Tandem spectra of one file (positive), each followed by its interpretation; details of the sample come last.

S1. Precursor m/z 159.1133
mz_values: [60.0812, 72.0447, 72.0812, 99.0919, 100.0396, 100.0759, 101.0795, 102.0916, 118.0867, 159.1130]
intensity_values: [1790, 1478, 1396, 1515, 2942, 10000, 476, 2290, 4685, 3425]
annotation: ["C3H10N+", "C3H6NO+", "C4H10N+", "C5H11N2+", "C4H6NO2+", "C5H10NO+", null, "C5H12NO+", "C5H12NO2+", "precursor"]
What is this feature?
Best ion formula, uncertain: C7H15N2O2+. Confidence 0.87. RT 7.2 min.

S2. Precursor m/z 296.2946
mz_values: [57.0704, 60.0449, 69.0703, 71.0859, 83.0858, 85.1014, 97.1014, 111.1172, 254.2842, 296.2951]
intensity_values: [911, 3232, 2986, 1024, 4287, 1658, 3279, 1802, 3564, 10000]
annotation: ["C4H9+", "C2H6NO+", "C5H9+", "C5H11+", "C6H11+", "C6H13+", "C7H13+", "C8H15+", "C17H36N+", "precursor"]
Best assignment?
The ion is C19H38NO+. Confidence 1.00. RT 7.0 min.

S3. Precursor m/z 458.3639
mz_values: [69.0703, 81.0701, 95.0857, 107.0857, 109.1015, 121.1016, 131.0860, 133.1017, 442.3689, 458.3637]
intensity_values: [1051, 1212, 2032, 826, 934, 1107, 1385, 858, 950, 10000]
annotation: ["C5H9+", "C6H9+", "C7H11+", "C8H11+", "C8H13+", "C9H13+", "C10H11+", "C10H13+", null, "precursor"]
Which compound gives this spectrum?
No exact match. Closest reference: cholestan-6-oxo-3,5-diol (LMST01010126), CC(C)CCCC(C)C1CCC2C3CC(=O)C4(O)CC(O)CCC4(C)C3CCC12C ([M+H-H2O]+ 401.3414), shifted by +57.0215 (+C2H3NO). (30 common, 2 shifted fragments) That gives C29H48NO3+. The formula is firmer than the structure. RT 7.3 min.

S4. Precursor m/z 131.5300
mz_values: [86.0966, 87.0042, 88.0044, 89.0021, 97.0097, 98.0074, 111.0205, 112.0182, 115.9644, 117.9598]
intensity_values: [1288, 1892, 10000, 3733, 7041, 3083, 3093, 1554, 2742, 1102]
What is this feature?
No annotation. RT 7.6 min.

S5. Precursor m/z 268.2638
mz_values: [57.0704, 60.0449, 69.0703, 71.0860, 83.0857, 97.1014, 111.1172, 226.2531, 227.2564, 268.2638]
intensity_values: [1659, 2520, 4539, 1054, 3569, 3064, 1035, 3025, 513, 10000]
annotation: ["C4H9+", "C2H6NO+", "C5H9+", "C5H11+", "C6H11+", "C7H13+", "C8H15+", "C15H32N+", null, "precursor"]
Best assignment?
Best ion formula, uncertain: C17H34NO+. Confidence 0.88. RT 6.9 min.

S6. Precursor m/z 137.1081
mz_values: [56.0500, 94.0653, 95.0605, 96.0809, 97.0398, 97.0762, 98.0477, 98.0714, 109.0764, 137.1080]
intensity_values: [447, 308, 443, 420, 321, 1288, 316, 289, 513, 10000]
annotation: ["C3H6N+", "C6H8N+", "C5H7N2+", "C6H10N+", null, "C5H9N2+", null, null, "C6H9N2+", "precursor"]
Best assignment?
The ion is C8H13N2+. Confidence 0.91. RT 7.4 min.

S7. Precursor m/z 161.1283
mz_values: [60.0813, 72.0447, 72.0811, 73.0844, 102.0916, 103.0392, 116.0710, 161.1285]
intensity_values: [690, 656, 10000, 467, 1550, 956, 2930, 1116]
annotation: ["C3H10N+", "C3H6NO+", "C4H10N+", null, "C5H12NO+", null, "C5H10NO2+", "precursor"]
What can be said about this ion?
The ion is C7H17N2O2+. Confidence 0.98. RT 7.8 min.

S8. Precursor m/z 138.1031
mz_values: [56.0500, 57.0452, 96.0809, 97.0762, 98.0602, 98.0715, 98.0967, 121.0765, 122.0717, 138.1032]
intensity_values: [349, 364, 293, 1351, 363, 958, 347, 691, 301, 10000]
annotation: ["C3H6N+", "C2H5N2+", "C6H10N+", "C5H9N2+", null, "C4H8N3+", "C6H12N+", "C7H9N2+", "C6H8N3+", "precursor"]
Annotation?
The ion is C7H12N3+. Confidence 0.92. RT 7.7 min.

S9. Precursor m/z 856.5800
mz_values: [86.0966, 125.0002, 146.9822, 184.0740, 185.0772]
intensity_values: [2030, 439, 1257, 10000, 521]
annotation: ["C5H12N+", "C2H6O4P+", null, "C5H15NO4P+", null]
Which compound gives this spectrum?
Lipid PC 42:9 (C50H82NO8P, [M+H]+); chains and positions are not fixed. Confidence 0.97. RT 7.6 min.

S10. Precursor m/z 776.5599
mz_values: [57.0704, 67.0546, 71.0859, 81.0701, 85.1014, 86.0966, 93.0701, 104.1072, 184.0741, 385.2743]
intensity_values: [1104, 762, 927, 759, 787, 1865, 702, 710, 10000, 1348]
annotation: ["C4H9+", "C5H7+", "C5H11+", "C6H9+", "C6H13+", "C5H12N+", "C7H9+", "C5H14NO+", "C5H15NO4P+", null]
Best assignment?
The ion is C45H79NO7P+. Likely class: Glycerophospholipids. Confidence 0.98. RT 7.7 min.

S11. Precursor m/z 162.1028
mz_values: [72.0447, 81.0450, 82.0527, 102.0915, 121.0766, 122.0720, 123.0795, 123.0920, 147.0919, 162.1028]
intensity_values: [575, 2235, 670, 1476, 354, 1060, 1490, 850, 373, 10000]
annotation: [null, "C4H5N2+", null, null, "C7H9N2+", "C6H8N3+", "C6H9N3+•", "C7H11N2+", null, "precursor"]
Annotation?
The ion is C9H12N3+. Confidence 0.98. RT 6.7 min.

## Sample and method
Source: Mus musculus
MS platform: Q Exactive
Preparation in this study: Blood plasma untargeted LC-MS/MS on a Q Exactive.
Run details: time: 10 weeks; material: blood plasma
Data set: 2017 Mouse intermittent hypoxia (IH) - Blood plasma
